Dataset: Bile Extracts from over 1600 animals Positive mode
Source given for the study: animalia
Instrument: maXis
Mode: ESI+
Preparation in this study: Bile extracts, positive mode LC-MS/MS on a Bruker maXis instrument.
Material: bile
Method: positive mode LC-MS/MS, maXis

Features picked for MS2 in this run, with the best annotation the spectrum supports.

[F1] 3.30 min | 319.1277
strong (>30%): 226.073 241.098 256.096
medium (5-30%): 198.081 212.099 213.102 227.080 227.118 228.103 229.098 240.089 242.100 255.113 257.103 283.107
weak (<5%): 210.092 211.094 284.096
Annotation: Ion C16H19N2O5+, likely [M+H]+ of C16H18N2O5; structure open. (p = 0.93).
Ranked candidates for C16H18N2O5 [M+H]+: C=CC1=C(C)C(O)(C=C2NC(=O)C(CCC(=O)O)=C2C)NC1=O 9% | C=CC1=C(C)C(=O)NC1(O)C=C1NC(=O)C(CCC(=O)O)=C1C 8% | C=CC1=C(C)C(=O)NC1=CC1(O)NC(=O)C(CCC(=O)O)=C1C 5% | other 78%
Peak formulas, by exact mass: 210.092 = C14H12NO+ | 211.094 = C11H15O4+ | 213.102 = C13H13N2O+ | 227.118 = C14H15N2O+ loss of C2H4O4 | 228.103 = C14H14NO2+ loss of C2H5NO3 | 229.098 = C13H13N2O2+ loss of C3H6O3 | 241.098 = C14H13N2O2+ loss of C2H6O3 | 255.113 = C15H15N2O2+ loss of CH2O2 + H2O | 256.096 = C15H14NO3+ loss of CH5NO2 | 283.107 = C16H15N2O3+ loss of 2 H2O

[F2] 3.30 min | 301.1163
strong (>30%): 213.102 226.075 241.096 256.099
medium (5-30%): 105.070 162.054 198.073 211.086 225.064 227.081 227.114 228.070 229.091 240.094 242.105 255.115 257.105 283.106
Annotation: The ion is C16H17N2O4+. (p = 1.00).
Ranked candidates for C16H16N2O4 [M+H]+: C=CC1=C(C)C(=CC2=NC(=O)C(CCC(=O)O)=C2C)NC1=O 14% | CCc1cc(=O)n(C)c2c1C(=O)C1=C(NC(O)C=C1C)C2=O 4% | other 82%
Peak formulas, by exact mass: 105.070 = C8H9+ | 162.054 = C9H8NO2+ | 211.086 = C13H11N2O+ loss of C3H6O3 | 213.102 = C13H13N2O+ loss of C3H4O3 | 225.064 = C13H9N2O2+ loss of C3H8O2 | 227.081 = C13H11N2O2+ loss of C3H6O2 | 241.096 = C14H13N2O2+ loss of C2H4O2 | 283.106 = C16H15N2O3+ loss of H2O

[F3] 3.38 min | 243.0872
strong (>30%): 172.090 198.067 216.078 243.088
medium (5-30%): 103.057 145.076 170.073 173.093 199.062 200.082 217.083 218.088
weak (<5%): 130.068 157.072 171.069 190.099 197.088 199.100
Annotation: C12H10N4O2, seen as [M+H]+. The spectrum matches lumichrome, Cc1cc2nc3[nH]c(=O)[nH]c(=O)c3nc2cc1C (MSI level 2). Compound class: Organoheterocyclic compounds > Pteridines and derivatives.
Peak formulas, by exact mass: 145.076 = C9H9N2+ loss of C3H2N2O2 | 198.067 = C11H8N3O+ loss of CH3NO | 200.082 = C11H10N3O+ loss of HNCO | 216.078 = C11H10N3O2+ loss of HCN | 243.088 = precursor

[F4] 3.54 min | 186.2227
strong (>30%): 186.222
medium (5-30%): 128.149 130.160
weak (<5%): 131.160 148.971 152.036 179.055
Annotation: The ion is C12H28N+. Class: Organonitrogen compounds. (p = 0.92).
Peak formulas, by exact mass: 130.160 = C8H20N+ loss of C4H8 | 186.222 = precursor

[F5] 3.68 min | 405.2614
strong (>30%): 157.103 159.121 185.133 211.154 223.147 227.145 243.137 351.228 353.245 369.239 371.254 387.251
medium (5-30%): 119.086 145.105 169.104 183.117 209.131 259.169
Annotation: Ion C24H37O5+, likely [M+H]+ of C24H36O5; structure open. Class: Steroids and steroid derivatives. (p = 0.80).
Ranked candidates for C24H36O5 [M+H]+: 12alpha-hydroxy-3,7-diketocholanic acid, CC(CCC(=O)O)C1CCC2C3C(=O)CC4CC(=O)CCC4(C)C3CC(O)C12C 19% | other 81%
Peak formulas, by exact mass: 119.086 = C9H11+ | 183.117 = C14H15+ | 185.133 = C14H17+ | 209.131 = C16H17+ | 243.137 = C16H19O2+ | 259.169 = C17H23O2+ | 351.228 = C24H31O2+ loss of 3 H2O | 369.239 = C24H33O3+ loss of 2 H2O | 387.251 = C24H35O4+ loss of H2O

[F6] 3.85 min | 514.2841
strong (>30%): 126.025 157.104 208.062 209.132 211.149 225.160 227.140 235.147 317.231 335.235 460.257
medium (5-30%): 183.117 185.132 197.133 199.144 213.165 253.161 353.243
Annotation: The ion is C26H44NO7S+. Class: Steroids and steroid derivatives. (p = 1.00).
Peak formulas, by exact mass: 157.104 = C9H17S+ | 183.117 = C14H15+ | 185.132 = C14H17+ | 197.133 = C15H17+ | 209.132 = C16H17+ | 211.149 = C16H19+ | 213.165 = C16H21+ | 235.147 = C18H19+ | 253.161 = C15H25OS+ | 335.235 = C24H31O+ | 353.243 = C24H33O2+

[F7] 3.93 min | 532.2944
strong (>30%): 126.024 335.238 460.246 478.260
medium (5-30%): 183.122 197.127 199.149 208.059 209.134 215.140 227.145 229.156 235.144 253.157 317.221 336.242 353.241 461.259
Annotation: Ion C26H46NO8S+, likely [M+H]+ of C26H45NO8S; structure open. Class: Steroids and steroid derivatives. (p = 0.92).
Peak formulas, by exact mass: 199.149 = C15H19+ | 208.059 = C10H10NO4+ | 209.134 = C13H21S+ | 253.157 = C18H21O+ | 478.260 = C26H40NO5S+ loss of 3 H2O

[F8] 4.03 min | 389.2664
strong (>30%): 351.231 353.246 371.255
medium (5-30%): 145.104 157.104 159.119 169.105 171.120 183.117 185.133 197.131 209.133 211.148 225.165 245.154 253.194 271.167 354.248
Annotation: Ion C24H37O4+, likely [M+H]+ of C24H36O4; structure open. Class: Steroids and steroid derivatives. (p = 0.94).
Peak formulas, by exact mass: 183.117 = C14H15+ | 185.133 = C14H17+ | 197.131 = C15H17+ | 209.133 = C16H17+ | 211.148 = C16H19+ | 225.165 = C17H21+ | 245.154 = C16H21O2+ | 253.194 = C19H25+ | 271.167 = C18H23O2+ | 353.246 = C24H33O2+ loss of 2 H2O | 371.255 = C24H35O3+ loss of H2O

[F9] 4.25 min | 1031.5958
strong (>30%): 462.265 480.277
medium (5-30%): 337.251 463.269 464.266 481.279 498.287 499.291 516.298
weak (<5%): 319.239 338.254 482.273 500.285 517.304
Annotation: The ion is C52H91N2O14S2+. (p = 1.00).
Ranked candidates for C26H45NO7S [2M+H]+: Taurocholic acid, CC(CCC(=O)NCCS(=O)(=O)O)C1CCC2C3C(O)CC4CC(O)CCC4(C)C3CC(O)C12C 30% | CC1CC(O)CC2CC(O)C3C(CC(O)C4(C)C(C(C)CCC(=O)NCCS(=O)(=O)O)CCC34)C12 3% | other 67%

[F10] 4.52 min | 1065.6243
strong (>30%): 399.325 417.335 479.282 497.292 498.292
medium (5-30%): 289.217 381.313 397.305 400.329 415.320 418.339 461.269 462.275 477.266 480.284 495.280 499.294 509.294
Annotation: The ion is C54H97O16S2+. Class: Steroids and steroid derivatives. (p = 1.00).
Peak formulas, by exact mass: 381.313 = C27H41O+ | 417.335 = C27H45O3+

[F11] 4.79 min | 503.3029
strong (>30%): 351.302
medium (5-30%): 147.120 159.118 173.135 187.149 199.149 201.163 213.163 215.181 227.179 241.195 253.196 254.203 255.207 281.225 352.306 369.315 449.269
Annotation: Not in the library, but it fragments like a known compound (CC(CCCC(C)(O)COS(=O)(=O)O)C1CCC2C3C(O)CC4CC(O)CCC4(C)C3CC(O)C12C) offset by -30.0106 = -CH2O. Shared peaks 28, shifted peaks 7. Ion C26H47O7S+, neutral C26H46O7S. The link is tentative.
Peak formulas, by exact mass: 147.120 = C8H19S+ | 159.118 = C12H15+ | 173.135 = C10H21S+ | 199.149 = C15H19+ | 201.163 = C15H21+ | 213.163 = C16H21+ | 215.181 = C13H27S+ | 227.179 = C17H23+ | 241.195 = C18H25+ | 369.315 = C23H45OS+ | 449.269 = C26H41O4S+ loss of 3 H2O

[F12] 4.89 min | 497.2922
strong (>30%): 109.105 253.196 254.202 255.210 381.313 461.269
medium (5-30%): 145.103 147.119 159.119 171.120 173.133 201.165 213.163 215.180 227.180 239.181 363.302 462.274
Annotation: The ion is C27H45O6S+. Class: Steroids and steroid derivatives. (p = 0.97).
Peak formulas, by exact mass: 145.103 = C8H17S+ | 147.119 = C8H19S+ | 159.119 = C9H19S+ | 171.120 = C10H19S+ | 173.133 = C13H17+ | 213.163 = C16H21+ | 215.180 = C16H23+ | 227.180 = C17H23+ | 255.210 = C19H27+ | 461.269 = C27H41O4S+ loss of 2 H2O

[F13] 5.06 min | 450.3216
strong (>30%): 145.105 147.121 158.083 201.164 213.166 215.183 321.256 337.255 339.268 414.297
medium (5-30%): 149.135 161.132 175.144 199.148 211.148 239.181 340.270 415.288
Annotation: The ion is C26H44NO5+. Class: Steroids and steroid derivatives. (p = 1.00).
Peak formulas, by exact mass: 161.132 = C12H17+ | 199.148 = C15H19+ | 201.164 = C15H21+ | 211.148 = C16H19+ | 239.181 = C18H23+ | 321.256 = C24H33+ | 337.255 = C24H33O+ | 339.268 = C24H35O+ | 414.297 = C26H40NO3+ loss of 2 H2O | 415.288 = C26H39O4+ loss of H2O + NH3

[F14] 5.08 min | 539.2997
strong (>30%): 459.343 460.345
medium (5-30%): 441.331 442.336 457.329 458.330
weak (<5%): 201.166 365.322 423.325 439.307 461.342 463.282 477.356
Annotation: Ion C27H48NaO7S+, likely [M+Na]+ of C27H48O7S; structure open. (p = 0.97).
Peak formulas, by exact mass: 441.331 = C27H46NaO3+ loss of H2O4S | 457.329 = C27H46NaO4+ loss of H2O3S | 459.343 = C27H48NaO4+ loss of SO3

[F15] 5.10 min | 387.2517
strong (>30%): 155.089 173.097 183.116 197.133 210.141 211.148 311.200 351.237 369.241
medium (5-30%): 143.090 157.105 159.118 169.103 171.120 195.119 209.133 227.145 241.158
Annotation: The ion is C24H35O4+. Class: Steroids and steroid derivatives. (p = 1.00).
Ranked candidates: 12alpha-hydroxy-3-oxochola-4,6-dien-24-oate, CC(CCC(=O)O)C1CCC2C3C=CC4=CC(=O)CCC4(C)C3CC(O)C12C as [M+H]+ 30% | 7alpha,12alpha-dihydroxy-3-oxochol-4-en-24-oate, CC(CCC(=O)O)C1CCC2C3C(O)CC4=CC(=O)CCC4(C)C3CC(O)C12C as [M+H-H2O]+ 5% | other 65%
Peak formulas, by exact mass: 173.097 = C12H13O+ | 183.116 = C14H15+ | 197.133 = C15H17+ | 209.133 = C16H17+ | 211.148 = C16H19+ | 227.145 = C16H19O+ | 241.158 = C17H21O+ | 311.200 = C21H27O2+ loss of C3H8O2 | 369.241 = C24H33O3+ loss of H2O

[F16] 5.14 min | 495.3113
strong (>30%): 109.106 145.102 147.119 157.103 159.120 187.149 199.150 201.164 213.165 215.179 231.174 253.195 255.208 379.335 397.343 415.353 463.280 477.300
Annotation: The ion is C28H47O5S+. Class: Steroids and steroid derivatives. (p = 0.92).
Ranked candidates for C28H50O7S [M+H-2H2O]+: CC(CCCCC(C)C1CCC2C3C(O)CC4CC(O)CCC4(C)C3CC(O)C12C)COS(=O)(=O)O (in silico) 6% | CC(C)C(CCCC(C)C1CCC2C3C(O)CC4CC(O)CCC4(C)C3CC(O)C12C)OS(=O)(=O)O (in silico) 3% | CC(CCC(C)C1CCC2C3C(O)CC4CC(O)CCC4(C)C3CC(O)C12C)C(C)COS(=O)(=O)O (in silico) 3% | other 88%
Peak formulas, by exact mass: 145.102 = C11H13+ | 147.119 = C8H19S+ | 157.103 = C9H17S+ | 159.120 = C9H19S+ | 187.149 = C14H19+ | 199.150 = C12H23S+ | 201.164 = C15H21+ | 215.179 = C16H23+ | 231.174 = C16H23O+ | 253.195 = C19H25+ | 255.208 = C19H27+ | 379.335 = C25H47S+ | 397.343 = C28H45O+ loss of H2O4S | 415.353 = C28H47O2+ loss of SO3 | 477.300 = C28H45O4S+ loss of H2O

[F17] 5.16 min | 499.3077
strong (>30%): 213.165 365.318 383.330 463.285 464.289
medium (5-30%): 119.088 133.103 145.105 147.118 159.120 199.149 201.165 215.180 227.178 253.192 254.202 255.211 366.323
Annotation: Level 3: related to the [M+H-H2O]+ ion of a known compound, CC(CCCC(C)(O)COS(=O)(=O)O)C1CCC2C3C(O)CC4CC(O)CCC4(C)C3CC(O)C12C, with -O (-15.9949 Da). 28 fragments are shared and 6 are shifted. That gives C27H47O6S+. The scaffold is a hypothesis.
Peak formulas, by exact mass: 119.088 = C6H15S+ | 133.103 = C7H17S+ | 145.105 = C8H17S+ | 147.118 = C11H15+ | 159.120 = C9H19S+ | 213.165 = C16H21+ | 215.180 = C16H23+ | 227.178 = C17H23+ | 255.211 = C19H27+ | 463.285 = C27H43O4S+ loss of 2 H2O

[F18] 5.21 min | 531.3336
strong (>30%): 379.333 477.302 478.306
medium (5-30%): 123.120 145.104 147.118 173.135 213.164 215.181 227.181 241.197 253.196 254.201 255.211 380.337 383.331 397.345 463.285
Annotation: Level 3: related to the [M+H]+ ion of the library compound, CC(CCCC(C)(O)COS(=O)(=O)O)C1CCC2C3C(O)CC4CC(O)CCC4(C)C3CC(O)C12C, with +CH2 -O (-1.9793 Da). (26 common, 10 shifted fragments) Formula C28H50O7S, [M+H]+. The link is tentative.
Peak formulas, by exact mass: 145.104 = C8H17S+ | 147.118 = C11H15+ | 173.135 = C10H21S+ | 213.164 = C16H21+ | 227.181 = C14H27S+ | 255.211 = C19H27+ | 477.302 = C28H45O4S+ loss of 3 H2O

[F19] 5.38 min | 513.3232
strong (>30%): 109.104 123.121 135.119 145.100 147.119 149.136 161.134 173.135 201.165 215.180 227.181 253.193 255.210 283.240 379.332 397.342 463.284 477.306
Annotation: Tentative composition C28H49O6S+. (p = 0.59).
Peak formulas, by exact mass: 145.100 = C11H13+ | 147.119 = C8H19S+ | 161.134 = C12H17+ | 173.135 = C10H21S+ | 201.165 = C15H21+ | 215.180 = C16H23+ | 227.181 = C14H27S+ | 253.193 = C19H25+ | 255.210 = C19H27+ | 283.240 = C21H31+ | 463.284 = C27H43O4S+ loss of CH6O2 | 477.306 = C28H45O4S+ loss of 2 H2O

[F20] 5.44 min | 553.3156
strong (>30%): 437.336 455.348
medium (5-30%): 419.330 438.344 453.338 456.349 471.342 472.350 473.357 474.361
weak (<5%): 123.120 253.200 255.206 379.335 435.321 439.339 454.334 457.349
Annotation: Ion C28H50NaO7S+, likely [M+Na]+ of C28H50O7S; structure open. Class: Steroids and steroid derivatives. (p = 0.95).
Peak formulas, by exact mass: 455.348 = C28H48NaO3+ loss of H2O4S | 471.342 = C28H48NaO4+ loss of H2O3S | 473.357 = C28H50NaO4+ loss of SO3

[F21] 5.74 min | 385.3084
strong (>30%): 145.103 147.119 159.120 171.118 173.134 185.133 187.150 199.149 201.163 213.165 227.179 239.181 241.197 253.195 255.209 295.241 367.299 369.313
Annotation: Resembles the [M+H-2H2O]+ spectrum of Varanic acid (CC(CCC(O)C(C)C(=O)O)C1CCC2C3C(O)CC4CC(O)CCC4(C)C3CC(O)C12C, m/z 431.3156); the precursor differs by -CH2O2. (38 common, 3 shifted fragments) That gives C26H41O2+. The link is tentative.
Peak formulas, by exact mass: 171.118 = C13H15+ | 173.134 = C13H17+ | 185.133 = C14H17+ | 187.150 = C14H19+ | 199.149 = C15H19+ | 201.163 = C15H21+ | 213.165 = C16H21+ | 227.179 = C17H23+ | 239.181 = C18H23+ | 241.197 = C18H25+ | 253.195 = C19H25+ | 255.209 = C19H27+ | 295.241 = C22H31+ loss of C4H10O2 | 367.299 = C26H39O+ loss of H2O

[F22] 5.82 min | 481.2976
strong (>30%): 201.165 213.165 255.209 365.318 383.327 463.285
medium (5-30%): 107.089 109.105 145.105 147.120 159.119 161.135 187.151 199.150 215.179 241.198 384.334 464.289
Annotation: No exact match. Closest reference: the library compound, CC(CCCC(C)(O)COS(=O)(=O)O)C1CCC2C3C(O)CC4CC(O)CCC4(C)C3CC(O)C12C ([M+H-2H2O]+ 497.2931), shifted by -15.9949 (-O). 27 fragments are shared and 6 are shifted. Ion formula C27H45O5S+. The scaffold is a hypothesis.
Peak formulas, by exact mass: 145.105 = C8H17S+ | 147.120 = C8H19S+ | 159.119 = C9H19S+ | 161.135 = C9H21S+ | 187.151 = C11H23S+ | 199.150 = C12H23S+ | 213.165 = C16H21+ | 215.179 = C16H23+ | 241.198 = C15H29S+ | 255.209 = C19H27+ | 383.327 = C27H43O+ loss of H2O4S | 463.285 = C27H43O4S+ loss of H2O

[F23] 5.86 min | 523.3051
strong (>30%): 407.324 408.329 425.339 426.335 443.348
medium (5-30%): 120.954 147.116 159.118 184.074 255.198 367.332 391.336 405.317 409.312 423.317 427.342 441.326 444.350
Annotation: Ion C27H48NaO6S+, likely [M+Na]+ of C27H48O6S; structure open. Class: Steroids and steroid derivatives. (p = 0.94).
Ranked candidates for C27H48O6S [M+Na]+: CC(C)CCCC(C)C1CCC2C3C(O)CC4CC(OS(=O)(=O)O)CCC4(C)C3CC(O)C12C (in silico) 11% | CC(C)CCCC(C)C1CCC2C3CC(O)C4(O)CC(OS(=O)(=O)O)CCC4(C)C3CCC12C 5% | other 84%
Peak formulas, by exact mass: 147.116 = C11H15+ | 159.118 = C12H15+ | 425.339 = C27H46NaO2+ loss of H2O4S | 443.348 = C27H48NaO3+ loss of SO3

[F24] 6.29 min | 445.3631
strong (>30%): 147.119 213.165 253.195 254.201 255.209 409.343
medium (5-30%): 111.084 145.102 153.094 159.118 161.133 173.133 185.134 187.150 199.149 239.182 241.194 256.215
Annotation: The ion is C29H49O3+. Class: Steroids and steroid derivatives. (p = 0.99).
Peak formulas, by exact mass: 145.102 = C11H13+ | 159.118 = C12H15+ | 161.133 = C12H17+ | 173.133 = C13H17+ | 185.134 = C14H17+ | 199.149 = C15H19+ | 213.165 = C16H21+ | 241.194 = C18H25+ | 255.209 = C19H27+ | 409.343 = C29H45O+ loss of 2 H2O

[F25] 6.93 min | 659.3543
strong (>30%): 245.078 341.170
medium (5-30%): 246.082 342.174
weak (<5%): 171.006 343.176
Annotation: The ion is C38H52NaO8+. (p = 0.98).
Peak formulas, by exact mass: 341.170 = C19H26NaO4+

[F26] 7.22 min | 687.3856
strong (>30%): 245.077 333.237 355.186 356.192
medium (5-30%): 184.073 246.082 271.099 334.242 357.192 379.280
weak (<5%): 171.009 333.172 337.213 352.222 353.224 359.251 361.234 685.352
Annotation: The ion is C40H56NaO8+. Class: Benzene and substituted derivatives. (p = 0.97).
Peak formulas, by exact mass: 245.077 = C12H14NaO4+ | 333.172 = C19H25O5+ | 333.237 = C19H34NaO3+ | 379.280 = C21H40NaO4+

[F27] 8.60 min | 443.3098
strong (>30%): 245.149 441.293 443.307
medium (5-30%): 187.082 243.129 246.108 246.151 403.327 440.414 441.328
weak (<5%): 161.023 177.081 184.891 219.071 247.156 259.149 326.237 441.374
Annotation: Unknown.

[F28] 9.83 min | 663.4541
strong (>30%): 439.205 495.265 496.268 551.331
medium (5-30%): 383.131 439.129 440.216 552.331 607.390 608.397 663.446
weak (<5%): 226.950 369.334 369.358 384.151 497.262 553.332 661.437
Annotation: C42H63O4P, [M+H]+: Tris(2,4-di-tert-butylphenyl)phosphate or an isomer (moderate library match). O(c1ccc(C(C)(C)C)cc1C(C)(C)C)P(=O)(Oc1ccc(C(C)(C)C)cc1C(C)(C)C)Oc1ccc(C(C)(C)C)cc1C(C)(C)C.
Peak formulas, by exact mass: 439.205 = C26H32O4P+ | 495.265 = C30H40O4P+ | 551.331 = C34H48O4P+ | 607.390 = C38H56O4P+ loss of C4H8 | 663.446 = precursor
